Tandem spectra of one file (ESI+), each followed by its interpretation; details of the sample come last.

Scan(Spectrum="F1", ChargeState="1+", PrecMz=546.3553, moz=np.array([89.0601,104.1073,184.0732]), relInt=np.array([5,6,100]), assignment=["","C5H14NO+","C5H15NO4P+"])
Interpretation: Level 3: LPC 20:3 | C28H52NO7P | [M+H]+. The chain is known only by its carbons and double bonds. Elutes at 1425 s.

Scan(Spectrum="F2", ChargeState="1+", PrecMz=452.2768, moz=np.array([62.0608,69.0704,81.0704,83.0860,85.0289,89.0601,155.0104,280.2629,311.2578,312.2612]), relInt=np.array([13,5,4,5,11,6,5,6,100,12]), assignment=["C2H8NO+","C5H9+","C6H9+","C6H11+","C4H5O2+","C4H9O2+","C3H8O5P+","","",""])
Interpretation: lysophosphatidylethanolamine; LPE 16:1; C21H42NO7P; [M+H]+. Elutes at 1428 s.

Scan(Spectrum="F3", ChargeState="1+", PrecMz=518.3212, moz=np.array([86.0969,104.1073,146.9816,313.2734,459.2479,460.2516]), relInt=np.array([15,94,21,12,100,10]), assignment=["C5H12N+","C5H14NO+","C2H5NaO4P+","","",""])
Interpretation: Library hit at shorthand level: LPC 16:0 | C24H50NO7P | [M+Na]+. Belongs to lysophosphatidylcholine. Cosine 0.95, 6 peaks. Elutes at 1430 s.

Scan(Spectrum="F4", ChargeState="1+", PrecMz=476.2768, moz=np.array([59.0499,62.0607,89.0600,95.0858,121.1010,243.2104,335.2575,345.1774,353.1718,427.2082]), relInt=np.array([34,54,32,33,32,34,100,49,90,32]), assignment=["C3H7O+","C2H8NO+","C4H9O2+","C7H11+","C9H13+","C18H27+","","","",""])
Interpretation: Fragments are those of a lysophosphatidylethanolamine. Mass fits LPE 18:3, C23H42NO7P, as [M+H]+. Elutes at 1430 s.

Scan(Spectrum="F5", ChargeState="1+", PrecMz=546.3549, moz=np.array([86.0968,89.0602,104.1072,133.0860,184.0732]), relInt=np.array([5,4,8,4,100]), assignment=["C5H12N+","","C5H14NO+","","C5H15NO4P+"])
Interpretation: [M+H]+ of LPC 20:3, C28H52NO7P (rule-based lipid annotation). Elutes at 1431 s.

Scan(Spectrum="F6", ChargeState="1+", PrecMz=452.2765, moz=np.array([57.0706,62.0607,69.0704,83.0860,85.0288,89.0602,95.0856,280.2635,311.2575,312.2603]), relInt=np.array([4,13,4,4,10,5,4,7,100,10]), assignment=["C4H9+","C2H8NO+","C5H9+","C6H11+","C4H5O2+","C4H9O2+","C7H11+","C18H34NO+","",""])
Interpretation: Fragments are those of a lysophosphatidylethanolamine. Mass fits LPE 16:1, C21H42NO7P, as [M+H]+. Elutes at 1433 s.

Scan(Spectrum="F7", ChargeState="1+", PrecMz=500.3787, moz=np.array([59.0499,66.8939,104.1074,117.0912,184.0739,276.9501,336.8044,338.8000,364.7816,457.2321]), relInt=np.array([100,12,15,32,10,10,12,29,15,31]), assignment=["C3H7O+","","","C6H13O2+","C9H12O4+•","","","","",""])
Interpretation: [M+NH4]+ of C24H50O9: PPG (8), CC(O)COC(C)COC(C)COC(C)COC(C)COC(C)COC(C)COC(C)CO, or an isomer much like it. (p = 0.93). Elutes at 1434 s.
Possible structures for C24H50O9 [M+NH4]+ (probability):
  PPG (8), CC(O)COC(C)COC(C)COC(C)COC(C)COC(C)COC(C)COC(C)CO, p=0.35
  CC(O)COC(C)COC(C)COC(C)COCC(C)OCC(C)OCC(C)OCC(C)O, p=0.10
  something else, p=0.55

Scan(Spectrum="F8", ChargeState="1+", PrecMz=518.3217, moz=np.array([86.0969,104.1073,146.9816,313.2732,459.2479,460.2512]), relInt=np.array([16,97,22,13,100,11]), assignment=["C5H12N+","C5H14NO+","C2H5NaO4P+","","",""])
Interpretation: C24H50NO7P, seen as [M+Na]+: LPC 16:0. The spectrum gives chain length, not branching or attachment site. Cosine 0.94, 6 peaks. Elutes at 1435 s.

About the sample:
Species: Bathymodiolus brooksi
MS platform: Q Exactive
Preparation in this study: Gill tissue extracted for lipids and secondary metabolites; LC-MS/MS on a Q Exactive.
Run details: material: gill tissue
Study: Bathymodiolus comp
